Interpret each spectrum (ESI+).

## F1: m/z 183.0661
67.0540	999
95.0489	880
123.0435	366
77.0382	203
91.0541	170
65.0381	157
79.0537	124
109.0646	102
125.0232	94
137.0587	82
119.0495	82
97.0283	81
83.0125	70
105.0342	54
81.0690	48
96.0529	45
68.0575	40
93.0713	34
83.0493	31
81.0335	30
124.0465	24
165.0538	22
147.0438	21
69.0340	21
The ion is C9H11O4+. Estimated probability 1.00. Elutes at 8.9 min.

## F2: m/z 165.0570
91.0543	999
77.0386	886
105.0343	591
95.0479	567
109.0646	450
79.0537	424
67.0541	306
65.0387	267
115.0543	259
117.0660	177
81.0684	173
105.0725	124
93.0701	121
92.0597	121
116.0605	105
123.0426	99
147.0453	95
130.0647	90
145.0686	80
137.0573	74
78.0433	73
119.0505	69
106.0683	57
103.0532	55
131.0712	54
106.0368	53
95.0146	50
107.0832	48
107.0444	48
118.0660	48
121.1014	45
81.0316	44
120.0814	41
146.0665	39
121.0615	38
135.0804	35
The ion is C9H9O3+. Estimated probability 1.00. Elutes at 9.0 min.

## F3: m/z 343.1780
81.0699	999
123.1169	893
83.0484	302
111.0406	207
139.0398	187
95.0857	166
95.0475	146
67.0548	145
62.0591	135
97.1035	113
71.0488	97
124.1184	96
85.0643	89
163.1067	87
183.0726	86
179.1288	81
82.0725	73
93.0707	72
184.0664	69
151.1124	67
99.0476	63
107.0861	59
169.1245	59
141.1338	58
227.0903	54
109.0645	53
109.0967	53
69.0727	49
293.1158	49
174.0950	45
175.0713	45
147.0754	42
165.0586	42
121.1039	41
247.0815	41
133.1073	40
The ion is C17H27O7+. Estimated probability 0.92. Elutes at 9.1 min.

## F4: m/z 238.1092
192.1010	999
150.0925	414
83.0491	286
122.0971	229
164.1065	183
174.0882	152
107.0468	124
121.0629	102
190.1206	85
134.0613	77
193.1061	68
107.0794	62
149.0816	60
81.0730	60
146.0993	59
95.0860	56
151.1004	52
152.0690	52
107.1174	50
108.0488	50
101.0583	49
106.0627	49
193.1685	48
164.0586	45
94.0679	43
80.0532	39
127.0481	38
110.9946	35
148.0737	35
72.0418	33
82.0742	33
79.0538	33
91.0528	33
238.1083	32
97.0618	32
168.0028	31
The ion is C12H16NO4+. Estimated probability 0.99. Elutes at 9.2 min.

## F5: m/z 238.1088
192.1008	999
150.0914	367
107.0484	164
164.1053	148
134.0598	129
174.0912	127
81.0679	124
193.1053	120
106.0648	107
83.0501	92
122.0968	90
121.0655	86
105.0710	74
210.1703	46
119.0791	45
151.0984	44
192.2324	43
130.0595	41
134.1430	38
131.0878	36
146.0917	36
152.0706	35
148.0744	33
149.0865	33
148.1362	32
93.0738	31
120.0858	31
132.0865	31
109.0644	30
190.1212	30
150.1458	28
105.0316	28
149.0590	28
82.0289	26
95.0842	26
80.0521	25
The ion is C12H16NO4+. Estimated probability 0.99. Elutes at 9.2 min.

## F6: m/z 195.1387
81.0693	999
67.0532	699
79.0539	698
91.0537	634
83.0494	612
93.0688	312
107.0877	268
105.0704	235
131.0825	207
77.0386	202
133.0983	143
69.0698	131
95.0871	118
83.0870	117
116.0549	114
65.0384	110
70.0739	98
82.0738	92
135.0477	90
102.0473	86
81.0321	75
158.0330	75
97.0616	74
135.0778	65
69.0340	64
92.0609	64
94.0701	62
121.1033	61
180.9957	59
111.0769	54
The ion is C12H19O2+. Estimated probability 1.00. Elutes at 9.4 min.

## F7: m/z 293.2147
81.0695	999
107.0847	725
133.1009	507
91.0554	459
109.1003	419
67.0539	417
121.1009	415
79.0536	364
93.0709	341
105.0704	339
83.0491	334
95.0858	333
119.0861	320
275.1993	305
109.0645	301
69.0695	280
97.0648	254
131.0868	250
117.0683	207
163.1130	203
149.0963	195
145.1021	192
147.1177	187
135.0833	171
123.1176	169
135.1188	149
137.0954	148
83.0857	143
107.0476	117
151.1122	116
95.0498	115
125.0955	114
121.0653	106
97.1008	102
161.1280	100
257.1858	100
The ion is C18H29O3+. Likely class: Fatty Acyls. Estimated probability 1.00. Elutes at 9.4 min.

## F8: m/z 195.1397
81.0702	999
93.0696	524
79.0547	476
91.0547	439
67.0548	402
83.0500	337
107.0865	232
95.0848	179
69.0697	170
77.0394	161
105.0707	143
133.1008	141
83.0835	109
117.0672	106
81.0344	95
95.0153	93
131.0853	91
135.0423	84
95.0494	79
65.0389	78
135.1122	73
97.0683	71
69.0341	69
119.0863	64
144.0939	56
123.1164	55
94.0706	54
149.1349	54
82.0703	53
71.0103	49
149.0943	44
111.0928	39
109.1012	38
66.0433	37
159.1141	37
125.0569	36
The ion is C12H19O2+. Estimated probability 1.00. Elutes at 9.5 min.

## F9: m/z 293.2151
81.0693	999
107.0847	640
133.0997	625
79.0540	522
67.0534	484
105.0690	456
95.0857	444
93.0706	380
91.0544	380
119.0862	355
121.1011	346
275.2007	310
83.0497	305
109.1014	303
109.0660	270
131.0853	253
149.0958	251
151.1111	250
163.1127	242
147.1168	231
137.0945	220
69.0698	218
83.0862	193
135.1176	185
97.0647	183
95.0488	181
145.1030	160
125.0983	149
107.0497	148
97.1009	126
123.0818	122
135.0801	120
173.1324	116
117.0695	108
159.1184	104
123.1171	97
The ion is C18H29O3+. Estimated probability 1.00. Elutes at 9.5 min.

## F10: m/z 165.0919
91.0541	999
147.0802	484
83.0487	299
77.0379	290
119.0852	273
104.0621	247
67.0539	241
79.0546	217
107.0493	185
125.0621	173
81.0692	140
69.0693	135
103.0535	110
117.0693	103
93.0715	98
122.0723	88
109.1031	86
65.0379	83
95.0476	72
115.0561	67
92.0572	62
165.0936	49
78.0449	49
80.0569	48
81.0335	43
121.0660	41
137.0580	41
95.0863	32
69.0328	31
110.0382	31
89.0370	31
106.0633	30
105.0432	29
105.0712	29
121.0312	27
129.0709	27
The ion is C10H13O2+. Estimated probability 1.00. Elutes at 9.5 min.

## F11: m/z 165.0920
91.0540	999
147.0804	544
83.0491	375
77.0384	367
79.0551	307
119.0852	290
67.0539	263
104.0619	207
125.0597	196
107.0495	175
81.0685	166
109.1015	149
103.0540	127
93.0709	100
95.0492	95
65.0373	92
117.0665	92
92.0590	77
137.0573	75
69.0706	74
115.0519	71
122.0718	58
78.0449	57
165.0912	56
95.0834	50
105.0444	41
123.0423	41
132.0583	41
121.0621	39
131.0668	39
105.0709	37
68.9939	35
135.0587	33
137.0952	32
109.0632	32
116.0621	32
The ion is C10H13O2+. Estimated probability 1.00. Elutes at 9.5 min.

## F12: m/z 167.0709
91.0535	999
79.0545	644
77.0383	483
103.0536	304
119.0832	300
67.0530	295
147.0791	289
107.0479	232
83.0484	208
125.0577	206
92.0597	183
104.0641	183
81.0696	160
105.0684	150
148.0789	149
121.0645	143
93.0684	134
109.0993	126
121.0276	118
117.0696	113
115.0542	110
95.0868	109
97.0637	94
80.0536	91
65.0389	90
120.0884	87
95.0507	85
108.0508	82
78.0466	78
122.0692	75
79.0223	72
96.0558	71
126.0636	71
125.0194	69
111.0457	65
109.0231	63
The ion is C9H11O3+. Estimated probability 1.00. Elutes at 9.5 min.

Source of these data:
The study covers: Myoporeae, Eremophila, Bontia daphnoides, Myoporum
MS platform: micrOTOF-Q II
Sample metadata: material: leaf extract
Title: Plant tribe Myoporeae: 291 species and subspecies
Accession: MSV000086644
